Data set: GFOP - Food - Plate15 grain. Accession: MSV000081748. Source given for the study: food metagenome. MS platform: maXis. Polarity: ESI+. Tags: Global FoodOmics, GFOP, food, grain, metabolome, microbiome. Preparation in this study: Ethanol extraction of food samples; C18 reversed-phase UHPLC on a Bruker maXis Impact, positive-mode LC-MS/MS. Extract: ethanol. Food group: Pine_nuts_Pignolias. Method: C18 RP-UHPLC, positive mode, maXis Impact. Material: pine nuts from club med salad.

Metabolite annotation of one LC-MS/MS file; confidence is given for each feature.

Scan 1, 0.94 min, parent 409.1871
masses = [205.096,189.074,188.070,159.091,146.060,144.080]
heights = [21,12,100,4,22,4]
assignment = ["C11H13N2O2+","","C11H10NO2+","","C9H8NO+","C10H10N+"]
The ion is C22H25N4O4+. Likely class: Indoles and derivatives.
Ranked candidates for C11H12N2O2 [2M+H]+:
  Tryptophan, NC(Cc1c[nH]c2ccccc12)C(=O)O, p=0.30
  something else, p=0.70

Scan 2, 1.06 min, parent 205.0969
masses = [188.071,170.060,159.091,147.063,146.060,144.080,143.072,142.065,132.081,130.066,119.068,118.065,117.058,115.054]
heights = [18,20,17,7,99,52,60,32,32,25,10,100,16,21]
assignment = ["C11H10NO2+ (loss of NH3)","C11H8NO+ (loss of H2O + NH3)","C10H11N2+ tryptophan immonium","","C9H8NO+ (loss of C2H5NO)","C10H10N+ (loss of CH3NO2)","C10H9N+•","C10H8N+ (loss of CH5NO2)","C9H10N+ (*Cc1c[nH]c2ccccc12)","C9H8N+ indolylmethyl (quinolinium)","","C8H8N+ (*c1c[nH]c2ccccc12)","","C9H7+ (loss of C2H6N2O2)"]
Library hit: Tryptophan; C11H12N2O2; [M+H]+; NC(Cc1c[nH]c2ccccc12)C(=O)O. Belongs to Organoheterocyclic compounds > Indoles and derivatives.

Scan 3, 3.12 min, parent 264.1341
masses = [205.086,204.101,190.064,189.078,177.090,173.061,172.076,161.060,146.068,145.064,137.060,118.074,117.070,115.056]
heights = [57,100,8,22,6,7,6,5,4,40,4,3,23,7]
assignment = ["C12H13O3+ (loss of CH5N3)","C12H14NO2+ (loss of CH4N2O)","","C11H11NO2+•","C11H13O2+ (loss of C2H5N3O)","","","C10H9O2+","","C10H9O+","","","C9H9+",""]
Formula C13H17N3O3 ([M+H]+), rings plus double bonds: 7. No structure assigned.

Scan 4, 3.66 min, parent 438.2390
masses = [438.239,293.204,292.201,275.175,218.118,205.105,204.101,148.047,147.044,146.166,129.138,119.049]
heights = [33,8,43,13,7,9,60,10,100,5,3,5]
assignment = ["C25H32N3O4+ (precursor)","","C16H26N3O2+","C16H23N2O2+","","","C12H14NO2+ (*CCCNC(=O)C=Cc1ccc(O)cc1)","","C9H7O2+ coumaroyl acylium","","C7H17N2+","C8H7O+ (*C=Cc1ccc(O)cc1)"]
Level 2: Dicoumaroyl Spermidine | C25H31N3O4 | [M+H]+ | O=C(C=Cc1ccc(O)cc1)NCCCCNCCCNC(=O)C=Cc1ccc(O)cc1 Regioisomers cannot be ruled out by MS2.

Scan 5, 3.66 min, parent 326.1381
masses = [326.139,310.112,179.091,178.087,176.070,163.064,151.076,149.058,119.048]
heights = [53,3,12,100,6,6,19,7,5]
assignment = ["C19H20NO4+ (precursor)","","","C10H12NO2+","C10H10NO2+","","C9H11O2+","","C8H7O+"]
Ion C19H20NO4+, likely [M+H]+ of C19H19NO4; structure open. Likely class: Protoberberine alkaloids and derivatives.
Ranked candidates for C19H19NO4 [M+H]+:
  Cheilanthifoline, COc1cc2c(cc1O)C1Cc3ccc4c(c3CN1CC2)OCO4, p=0.24
  HY-N5109, COc1cc2c(cc1O)CCN1Cc3c(ccc4c3OCO4)CC21, p=0.21
  COc1cc2c(cc1O)C1Cc3c(cc4cc3OCO4)CN1CC2, p=0.04
  COc1cc2c(cc1O)C1Cc3cc4c(cc3CN1CC2)OCO4, p=0.04
  something else, p=0.47
